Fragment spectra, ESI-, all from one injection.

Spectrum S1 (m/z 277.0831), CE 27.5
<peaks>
128.0354 ... 999 (C5H6NO3- (loss of C8H7NO2))
148.0405 ... 757 (C8H6NO2- (loss of C5H7NO3))
92.0506 ... 426 (C6H6N- (loss of C7H7NO5))
58.0298 ... 353 (C2H4NO-)
215.0825 ... 348 (C12H11N2O2- (loss of CH2O3))
277.0828 ... 339 (C13H13N2O5- (precursor))
144.0455 ... 298 (C9H6NO- (loss of C4H7NO4))
84.0455 ... 290 (C4H6NO- (loss of C9H7NO4))
173.0719 ... 188 (C10H9N2O- (loss of C3H4O4))
146.0248 ... 171
146.0612 ... 157 (C9H8NO- (loss of C4H5NO4))
120.0458 ... 112 (C7H6NO- (loss of C6H7NO4))
59.0137 ... 95 (C2H3O2-)
259.0726 ... 94 (C13H11N2O4- (loss of H2O))
190.0507 ... 57 (C10H8NO3- (loss of C3H5NO2))
71.0139 ... 56 (C3H3O2-)
131.0380 ... 54
115.0402 ... 53 (C5H7O3- (loss of C8H6N2O2))
174.0557 ... 43 (C10H8NO2- (loss of C3H5NO3))
85.0295 ... 37
130.0662 ... 35
191.0280 ... 27
</peaks>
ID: The ion is C13H13N2O5-. Estimated probability 0.99.

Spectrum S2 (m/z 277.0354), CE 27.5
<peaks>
203.0351 ... 999 (C11H7O4- (loss of C2H2O3))
277.0352 ... 577 (C13H9O7- (precursor))
147.0452 ... 490 (C9H7O2- (loss of C4H2O5))
145.0295 ... 402 (C9H5O2- (loss of C4H4O5))
175.0401 ... 362 (C10H7O3- (loss of C3H2O4))
119.0503 ... 248
215.0350 ... 248 (C12H7O4- (loss of CH2O3))
259.0247 ... 131 (C13H7O6- (loss of H2O))
72.9931 ... 130 (C2HO3-)
143.0502 ... 92 (C10H7O- (loss of C3H2O6))
117.0347 ... 73 (C8H5O- (loss of C5H4O6))
129.0347 ... 57 (C9H5O- (loss of C4H4O6))
204.0382 ... 55
121.0297 ... 46 (C7H5O2- (loss of C6H4O5))
87.0089 ... 41 (C3H3O3- (loss of C10H6O4))
65.0032 ... 40 (C4HO-)
161.0609 ... 35
233.0453 ... 33
171.0455 ... 24
68.9982 ... 22
131.0505 ... 21
</peaks>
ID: C13H9O7-; most likely C13H10O7 as [M-H]-. No structure assigned. Estimated probability 0.99.

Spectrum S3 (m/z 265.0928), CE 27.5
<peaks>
265.0931 ... 999 (C10H17O8- (precursor))
59.0138 ... 400 (C2H3O2-)
103.0402 ... 372 (C4H7O3- (loss of C6H10O5))
85.0296 ... 250 (C4H5O2- (loss of C6H12O6))
89.0244 ... 220 (C3H5O3- (loss of C7H12O5))
71.0138 ... 211 (C3H3O2- (loss of C7H14O6))
101.0244 ... 148 (C4H5O3- (loss of C6H12O5))
113.0245 ... 84 (C5H5O3- (loss of C5H12O5))
119.0352 ... 81 (C4H7O4- (loss of C6H10O4))
205.0508 ... 55
88.0405 ... 40
132.0304 ... 36
57.0345 ... 33 (C3H5O-)
119.0501 ... 21 (C8H7O- (loss of C2H10O7))
87.0090 ... 19 (C3H3O3- (loss of C7H14O5))
72.9931 ... 17 (C2HO3- (loss of C8H16O5))
93.0348 ... 17 (C6H5O- (loss of C4H12O7))
95.0138 ... 16 (C5H3O2- (loss of C5H14O6))
145.0508 ... 15
165.0671 ... 15
58.0059 ... 14
99.0089 ... 14
</peaks>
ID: C10H17O8-; most likely C10H18O8 as [M-H]-. No structure assigned. Estimated probability 0.98.
Chance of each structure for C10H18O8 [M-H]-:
- CC(C)(OC1OC(CO)C(O)C(O)C1O)C(=O)O, p=23%
- not listed, p=77%

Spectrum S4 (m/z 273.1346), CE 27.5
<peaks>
169.1234 ... 999 (C10H17O2- (loss of C3H4O4))
241.1082 ... 794 (C12H17O5- (loss of CH4O))
197.1183 ... 206 (C11H17O3- (loss of C2H4O3))
170.1265 ... 47
229.0863 ... 43
242.1118 ... 43
185.0608 ... 41 (C12H9O2- (loss of CH12O4))
59.0137 ... 21
</peaks>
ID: C13H21O6-; most likely C13H22O6 as [M-H]-. No structure assigned. Estimated probability 0.98.

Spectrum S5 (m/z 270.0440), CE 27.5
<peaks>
124.0074 ... 999 (C2H6NO3S- (loss of C9H6O2))
270.0441 ... 932 (C11H12NO5S- (precursor))
79.9574 ... 438
80.9652 ... 210 (HO3S- (loss of C11H11NO2))
106.9809 ... 128 (C2H3O3S- (loss of C9H9NO2))
174.0171 ... 59
119.0505 ... 44 (C8H7O- (loss of C3H5NO4S))
162.0561 ... 25
</peaks>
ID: C11H12NO5S-; most likely C11H13NO5S as [M-H]-. No structure assigned. Estimated probability 0.98.

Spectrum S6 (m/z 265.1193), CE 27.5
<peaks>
127.0514 ... 999 (C5H7N2O2- (loss of C8H10O2))
247.1087 ... 651 (C13H15N2O3- (loss of H2O))
128.0354 ... 625 (C5H6NO3- (loss of C8H11NO))
265.1191 ... 559 (C13H17N2O4- (precursor))
119.0503 ... 480 (C8H7O- (loss of C5H10N2O3))
136.0768 ... 459 (C8H10NO- (loss of C5H7NO3))
109.0407 ... 95 (C5H5N2O- (loss of C8H12O3))
145.0620 ... 90 (C5H9N2O3- (loss of C8H8O))
84.0455 ... 74 (C4H6NO- (loss of C9H11NO3))
107.0503 ... 65 (C7H7O- (loss of C6H10N2O3))
96.9602 ... 55
59.0138 ... 51 (C2H3O2-)
71.0138 ... 47 (C3H3O2- (loss of C10H14N2O2))
248.1113 ... 37
82.0299 ... 35
101.0245 ... 33
163.0402 ... 23
120.0538 ... 22
145.0300 ... 22
</peaks>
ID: The ion is C13H17N2O4-. Likely class: Carboxylic acids and derivatives. Estimated probability 1.00.

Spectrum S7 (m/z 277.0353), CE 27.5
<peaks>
203.0350 ... 999 (C11H7O4- (loss of C2H2O3))
277.0352 ... 491 (C13H9O7- (precursor))
147.0452 ... 445 (C9H7O2- (loss of C4H2O5))
145.0295 ... 419 (C9H5O2- (loss of C4H4O5))
175.0400 ... 352 (C10H7O3- (loss of C3H2O4))
119.0503 ... 253
215.0349 ... 247 (C12H7O4- (loss of CH2O3))
72.9931 ... 120 (C2HO3-)
259.0248 ... 114 (C13H7O6- (loss of H2O))
117.0346 ... 95 (C8H5O- (loss of C5H4O6))
143.0503 ... 83 (C10H7O- (loss of C3H2O6))
129.0346 ... 59 (C9H5O- (loss of C4H4O6))
204.0382 ... 55
87.0088 ... 52 (C3H3O3- (loss of C10H6O4))
121.0296 ... 45 (C7H5O2- (loss of C6H4O5))
161.0609 ... 43 (C10H9O2- (loss of C3O5))
65.0032 ... 35
233.0452 ... 32
68.9982 ... 28
127.0039 ... 27
163.0403 ... 24
131.0503 ... 21
</peaks>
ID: C13H9O7-; most likely C13H10O7 as [M-H]-. No structure assigned. Estimated probability 0.99.

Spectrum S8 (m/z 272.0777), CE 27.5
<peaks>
110.0248 ... 999 (C5H4NO2- (loss of C6H10O5))
66.0349 ... 451 (C4H4N-)
124.0405 ... 62 (C6H6NO2- (loss of C5H8O5))
89.0358 ... 44
78.9589 ... 39
152.0350 ... 32
111.0280 ... 28
87.0087 ... 26
143.0459 ... 26
72.0091 ... 25
</peaks>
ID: C11H14NO7-; most likely C11H15NO7 as [M-H]-. No structure assigned. Estimated probability 0.98.
Chance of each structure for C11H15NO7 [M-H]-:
- O=C(OC1OC(CO)C(O)C(O)C1O)c1ccc[nH]1, p=35%
- not listed, p=65%

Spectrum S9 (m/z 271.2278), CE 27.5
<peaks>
271.2277 ... 999 (C16H31O3- (precursor))
225.2222 ... 44 (C15H29O- (loss of CH2O2))
253.2170 ... 16
269.2115 ... 11
</peaks>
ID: The ion is C16H31O3-. Likely class: Fatty Acyls. Estimated probability 1.00.

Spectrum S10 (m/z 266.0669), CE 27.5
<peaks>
132.0303 ... 999 (C4H6NO4- (loss of C8H6O2))
88.0404 ... 922 (C3H6NO2- (loss of C9H6O4))
266.0668 ... 301 (C12H12NO6- (precursor))
115.0038 ... 178 (C4H3O4- (loss of C8H9NO2))
71.0138 ... 107 (C3H3O2- (loss of C9H9NO4))
151.0403 ... 90 (C8H7O3- (loss of C4H5NO3))
135.0452 ... 80 (C8H7O2- (loss of C4H5NO4))
161.0245 ... 69 (C9H5O3- (loss of C3H7NO3))
104.0354 ... 64 (C3H6NO3- (loss of C9H6O3))
114.0198 ... 63 (C4H4NO3- (loss of C8H8O3))
150.0559 ... 52 (C8H8NO2- (loss of C4H4O4))
130.0145 ... 51 (C4H4NO4- (loss of C8H8O2))
59.0138 ... 46 (C2H3O2-)
222.0772 ... 46 (C11H12NO4- (loss of CO2))
133.0289 ... 45 (C8H5O2- (loss of C4H7NO4))
123.0453 ... 39
107.0502 ... 22
72.9931 ... 20
96.9601 ... 20
113.0244 ... 20
</peaks>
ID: C12H12NO6-; most likely C12H13NO6 as [M-H]-. No structure assigned. Estimated probability 0.99.
Chance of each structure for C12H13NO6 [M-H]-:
- 2-[[2-(4-hydroxyphenyl)acetyl]amino]butanedioic acid, O=C(O)CC(NC(=O)Cc1ccc(O)cc1)C(=O)O (in silico), p=22%
- not listed, p=78%

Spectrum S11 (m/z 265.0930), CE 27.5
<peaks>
265.0932 ... 999 (C10H17O8- (precursor))
59.0138 ... 385 (C2H3O2-)
103.0402 ... 353 (C4H7O3- (loss of C6H10O5))
85.0296 ... 241 (C4H5O2- (loss of C6H12O6))
71.0139 ... 220 (C3H3O2- (loss of C7H14O6))
89.0245 ... 219 (C3H5O3- (loss of C7H12O5))
101.0245 ... 141 (C4H5O3- (loss of C6H12O5))
119.0352 ... 90 (C4H7O4- (loss of C6H10O4))
113.0247 ... 88 (C5H5O3- (loss of C5H12O5))
88.0404 ... 77
132.0303 ... 71
205.0506 ... 65
57.0346 ... 39 (C3H5O-)
72.9931 ... 23 (C2HO3- (loss of C8H16O5))
99.0089 ... 21 (C4H3O3- (loss of C6H14O5))
165.0670 ... 21
83.0141 ... 19 (C4H3O2- (loss of C6H14O6))
119.0501 ... 18 (C8H7O- (loss of C2H10O7))
95.0139 ... 17 (C5H3O2- (loss of C5H14O6))
58.0060 ... 16
93.0347 ... 16 (C6H5O- (loss of C4H12O7))
145.0508 ... 16 (C6H9O4- (loss of C4H8O4))
</peaks>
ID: C10H17O8-; most likely C10H18O8 as [M-H]-. No structure assigned. Estimated probability 0.98.
Chance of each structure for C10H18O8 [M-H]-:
- CC(C)(OC1OC(CO)C(O)C(O)C1O)C(=O)O, p=23%
- not listed, p=77%

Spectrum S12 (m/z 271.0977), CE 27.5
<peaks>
271.0976 ... 999 (C16H15O4- (precursor))
135.0453 ... 749 (C8H7O2- (loss of C8H8O2))
109.0296 ... 500 (C6H5O2- (loss of C10H10O2))
149.0609 ... 156 (C9H9O2- (loss of C7H6O2))
147.0452 ... 150 (C9H7O2- (loss of C7H8O2))
121.0295 ... 143 (C7H5O2- (loss of C9H10O2))
91.0553 ... 136 (C7H7- (loss of C9H8O4))
134.0374 ... 125 (C8H6O2-•)
123.0453 ... 123 (C7H7O2- (loss of C9H8O2))
108.0218 ... 90 (C6H4O2-•)
241.0506 ... 84 (C14H9O4- (loss of C2H6))
256.0739 ... 81 (C15H12O4-•)
197.0607 ... 48 (C13H9O2- (loss of C3H6O2))
214.0637 ... 48
93.0347 ... 40 (C6H5O- (loss of C10H10O3))
229.0872 ... 40 (C14H13O3- (loss of C2H2O))
65.0395 ... 36 (C5H5-)
238.0634 ... 33
212.0837 ... 30
133.0296 ... 25 (C8H5O2- (loss of C8H10O2))
213.0559 ... 24
136.0482 ... 23
</peaks>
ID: Level 2: Vestitol | C16H16O4 | [M-H]- | COc1ccc(C2COc3cc(O)ccc3C2)c(O)c1. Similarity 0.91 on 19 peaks.

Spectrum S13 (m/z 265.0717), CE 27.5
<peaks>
205.0506 ... 999 (C11H9O4- (loss of C2H4O2))
265.0716 ... 818 (C13H13O6- (precursor))
93.0346 ... 263 (C6H5O- (loss of C7H8O5))
134.0473 ... 226
99.0089 ... 214 (C4H3O3- (loss of C9H10O3))
119.0503 ... 201 (C8H7O- (loss of C5H6O5))
177.0557 ... 187 (C10H9O3- (loss of C3H4O3))
147.0454 ... 154 (C9H7O2- (loss of C4H6O4))
149.0609 ... 115 (C9H9O2- (loss of C4H4O4))
161.0609 ... 90 (C10H9O2- (loss of C3H4O4))
131.0506 ... 77 (C9H7O- (loss of C4H6O5))
132.0302 ... 69
71.0138 ... 67 (C3H3O2- (loss of C10H10O4))
111.0088 ... 67 (C5H3O3- (loss of C8H10O3))
88.0404 ... 57
206.0539 ... 46
59.0139 ... 45 (C2H3O2-)
133.0663 ... 45 (C9H9O- (loss of C4H4O5))
98.0011 ... 42
159.0447 ... 41 (C10H7O2- (loss of C3H6O4))
101.0244 ... 37
143.0505 ... 35
</peaks>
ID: The ion is C13H13O6-. Estimated probability 1.00.

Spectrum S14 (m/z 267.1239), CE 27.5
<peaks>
59.0138 ... 999 (C2H3O2-)
223.1340 ... 492 (C13H19O3- (loss of CO2))
267.1257 ... 49 (C14H19O5- (precursor))
69.9545 ... 38
224.1381 ... 33
57.0345 ... 31
87.0090 ... 26
207.1030 ... 26
71.0503 ... 22
239.0343 ... 20
</peaks>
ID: C14H19O5-; most likely C14H20O5 as [M-H]-. No structure assigned. Estimated probability 0.98.

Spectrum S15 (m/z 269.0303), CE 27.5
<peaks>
137.0244 ... 999 (C7H5O3- (loss of C4H4O5))
93.0346 ... 507 (C6H5O- (loss of C5H4O7))
87.0089 ... 39
138.0281 ... 32
</peaks>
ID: C11H9O8-; most likely C11H10O8 as [M-H]-. No structure assigned. Likely class: Benzene and substituted derivatives. Estimated probability 0.99.
Chance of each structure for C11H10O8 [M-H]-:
- 2-(3-carboxy-2,3-dihydroxypropanoyl)oxybenzoic acid, O=C(O)c1ccccc1OC(=O)C(O)C(O)C(=O)O, p=12%
- not listed, p=88%

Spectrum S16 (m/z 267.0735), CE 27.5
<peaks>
151.0262 ... 999 (C5H3N4O2- (loss of C5H8O3))
267.0733 ... 303 (C10H11N4O5- (precursor))
108.0204 ... 116 (C4H2N3O- (loss of C6H9NO4))
177.0417 ... 33
59.0139 ... 30
135.0450 ... 29
87.0088 ... 25
71.0138 ... 23
</peaks>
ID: C10H11N4O5-; most likely C10H12N4O5 as [M-H]-. No structure assigned. Likely class: Purine nucleosides. Estimated probability 0.99.
Chance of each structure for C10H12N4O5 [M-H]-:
- O=c1[nH]c(=O)c2ncn(C3CC(O)C(CO)O3)c2[nH]1, p=14%
- xanthosine, O=c1nc(O)c2c(ncn2C2CC(O)C(CO)O2)[nH]1, p=11%
- O=c1[nH]c2ncn(C3CC(O)C(CO)O3)c(=O)c2[nH]1, p=4%
- not listed, p=71%

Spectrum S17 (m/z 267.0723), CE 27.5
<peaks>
267.0720 ... 999 (C9H15O9- (precursor))
113.0245 ... 448 (C5H5O3- (loss of C4H10O6))
85.0295 ... 339 (C4H5O2- (loss of C5H10O7))
71.0138 ... 331 (C3H3O2- (loss of C6H12O7))
59.0138 ... 253 (C2H3O2-)
75.0088 ... 159 (C2H3O3- (loss of C7H12O6))
87.0088 ... 132 (C3H3O3- (loss of C6H12O6))
89.0245 ... 101 (C3H5O3- (loss of C6H10O6))
99.0089 ... 80 (C4H3O3- (loss of C5H12O6))
95.0139 ... 63 (C5H3O2- (loss of C4H12O7))
72.9931 ... 56 (C2HO3- (loss of C7H14O6))
249.0622 ... 49 (C9H13O8- (loss of H2O))
57.0345 ... 48 (C3H5O-)
117.0195 ... 32 (C4H5O4- (loss of C5H10O5))
103.0039 ... 31 (C3H3O4- (loss of C6H12O5))
175.0248 ... 24 (C6H7O6- (loss of C3H8O3))
115.0040 ... 23 (C4H3O4- (loss of C5H12O5))
129.0191 ... 21 (C5H5O4- (loss of C4H10O5))
131.0349 ... 17
207.0508 ... 15
73.0295 ... 13
91.0400 ... 13
</peaks>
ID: C9H15O9-; most likely C9H16O9 as [M-H]-. No structure assigned. Estimated probability 0.99.
Chance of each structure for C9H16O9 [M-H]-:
- O=C(O)C1OC(OCC(O)CO)C(O)C(O)C1O (in silico), p=6%
- O=C(O)C1OC(C(O)C(O)CO)C(O)C(O)C1O, p=5%
- O=C(O)C1OC(OC(CO)CO)C(O)C(O)C1O (in silico), p=4%
- not listed, p=85%

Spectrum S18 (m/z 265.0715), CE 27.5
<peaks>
205.0505 ... 999 (C11H9O4- (loss of C2H4O2))
265.0716 ... 670 (C13H13O6- (precursor))
93.0346 ... 253 (C6H5O- (loss of C7H8O5))
99.0088 ... 197 (C4H3O3- (loss of C9H10O3))
177.0557 ... 189 (C10H9O3- (loss of C3H4O3))
119.0502 ... 177 (C8H7O- (loss of C5H6O5))
147.0452 ... 167 (C9H7O2- (loss of C4H6O4))
71.0138 ... 122 (C3H3O2- (loss of C10H10O4))
149.0608 ... 113 (C9H9O2- (loss of C4H4O4))
131.0503 ... 92 (C9H7O- (loss of C4H6O5))
101.0244 ... 87 (C4H5O3- (loss of C9H8O3))
161.0608 ... 81 (C10H9O2- (loss of C3H4O4))
59.0138 ... 80 (C2H3O2-)
111.0088 ... 62 (C5H3O3- (loss of C8H10O3))
206.0540 ... 50
85.0295 ... 49 (C4H5O2- (loss of C9H8O4))
113.0244 ... 39
161.0457 ... 39
98.0010 ... 38
73.0294 ... 37
89.0244 ... 36
159.0452 ... 36
</peaks>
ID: The ion is C13H13O6-. Estimated probability 1.00.

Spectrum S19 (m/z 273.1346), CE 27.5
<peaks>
169.1234 ... 999 (C10H17O2- (loss of C3H4O4))
241.1082 ... 794 (C12H17O5- (loss of CH4O))
197.1183 ... 206 (C11H17O3- (loss of C2H4O3))
170.1265 ... 47
229.0863 ... 43
242.1118 ... 43
185.0608 ... 41 (C12H9O2- (loss of CH12O4))
59.0137 ... 21
</peaks>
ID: C13H21O6-; most likely C13H22O6 as [M-H]-. No structure assigned. Estimated probability 0.98.

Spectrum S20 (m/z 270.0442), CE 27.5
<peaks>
124.0074 ... 999 (C2H6NO3S- (loss of C9H6O2))
270.0441 ... 116 (C11H12NO5S- (precursor))
79.9574 ... 114
</peaks>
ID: C11H12NO5S-; most likely C11H13NO5S as [M-H]-. No structure assigned. Estimated probability 0.98.

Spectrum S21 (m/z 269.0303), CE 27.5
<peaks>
137.0245 ... 999 (C7H5O3- (loss of C4H4O5))
93.0346 ... 498 (C6H5O- (loss of C5H4O7))
87.0088 ... 250 (C3H3O3- (loss of C8H6O5))
59.0138 ... 227 (C2H3O2-)
103.0037 ... 107 (C3H3O4- (loss of C8H6O4))
130.9986 ... 64 (C4H3O5- (loss of C7H6O3))
112.9881 ... 20 (C4HO4- (loss of C7H8O4))
</peaks>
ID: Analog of caftaric acid (O=C(C=Cc1ccc(O)c(O)c1)OC(C(=O)O)C(O)C(=O)O); mass difference -42.0106, -C2H2O. So [M-H]- of C11H10O8. Treat the relationship as a lead only.

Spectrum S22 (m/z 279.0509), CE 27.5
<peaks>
133.0143 ... 999 (C4H5O5- (loss of C9H6O2))
119.0502 ... 379 (C8H7O- (loss of C5H4O6))
115.0037 ... 363 (C4H3O4- (loss of C9H8O3))
163.0401 ... 321 (C9H7O3- (loss of C4H4O4))
147.0452 ... 197 (C9H7O2- (loss of C4H4O5))
71.0139 ... 177 (C3H3O2-)
59.0137 ... 36
72.9931 ... 31
87.0089 ... 30
</peaks>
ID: The ion is C13H11O7-. Likely class: Cinnamic acids and derivatives. Estimated probability 1.00.

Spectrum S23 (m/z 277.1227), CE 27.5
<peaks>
143.0462 ... 999 (C5H7N2O3- (loss of C6H14OS))
133.0693 ... 369 (C6H13OS- (loss of C5H8N2O3))
277.1228 ... 318 (C11H21N2O4S- (precursor))
99.0564 ... 174 (C4H7N2O- (loss of C7H14O3S))
58.0298 ... 138 (C2H4NO-)
203.0349 ... 81
133.0445 ... 47 (C4H9N2OS- (loss of C7H12O3))
116.0173 ... 37
174.0553 ... 33
175.0405 ... 33
130.0661 ... 31
59.0137 ... 30
87.0274 ... 30
119.0501 ... 28
144.0500 ... 27
145.0298 ... 27
161.0246 ... 27
147.0451 ... 24
190.0509 ... 24
</peaks>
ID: The ion is C11H21N2O4S-. Likely class: Carboxylic acids and derivatives. Estimated probability 0.98.

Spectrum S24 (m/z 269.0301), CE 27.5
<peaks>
137.0244 ... 999 (C7H5O3- (loss of C4H4O5))
93.0346 ... 571 (C6H5O- (loss of C5H4O7))
59.0138 ... 295 (C2H3O2-)
87.0087 ... 261 (C3H3O3- (loss of C8H6O5))
103.0037 ... 133 (C3H3O4- (loss of C8H6O4))
130.9986 ... 51 (C4H3O5- (loss of C7H6O3))
109.0295 ... 40 (C6H5O2- (loss of C5H4O6))
138.0278 ... 35
124.0074 ... 34
71.0138 ... 33
112.9882 ... 28
194.0820 ... 24
225.0228 ... 24
72.9927 ... 22
89.0245 ... 21
143.0460 ... 21
</peaks>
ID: C11H9O8-; most likely C11H10O8 as [M-H]-. No structure assigned. Likely class: Benzene and substituted derivatives. Estimated probability 0.99.
Chance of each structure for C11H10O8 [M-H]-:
- 2-(3-carboxy-2,3-dihydroxypropanoyl)oxybenzoic acid, O=C(O)c1ccccc1OC(=O)C(O)C(O)C(=O)O, p=12%
- not listed, p=88%

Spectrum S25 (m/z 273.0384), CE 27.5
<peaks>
78.9590 ... 999 (O3P- (loss of C7H14O6))
273.0380 ... 976 (C7H14O9P- (precursor))
110.9853 ... 639 (CH4O4P- (loss of C6H10O5))
241.0118 ... 190 (C6H10O8P- (loss of CH4O))
96.9696 ... 59 (H2O4P- (loss of C7H12O5))
96.9601 ... 52
</peaks>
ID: C7H14O9P-; most likely C7H15O9P as [M-H]-. No structure assigned. Estimated probability 0.99.
Chance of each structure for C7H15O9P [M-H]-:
- COP(=O)(O)OC1C(O)C(O)C(O)C(O)C1O, p=47%
- COP(=O)(O)OC1OC(CO)C(O)C(O)C1O, p=13%
- COP(=O)(O)OCC1OC(O)C(O)C(O)C1O, p=4%
- not listed, p=36%

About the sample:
Source given for the study: Pterocarpus macrocarpus
Mass spectrometer: Q Exactive
Study: Reference metabolome of Pterocarpus macrocarpus, several tissues, redundant spectra removed
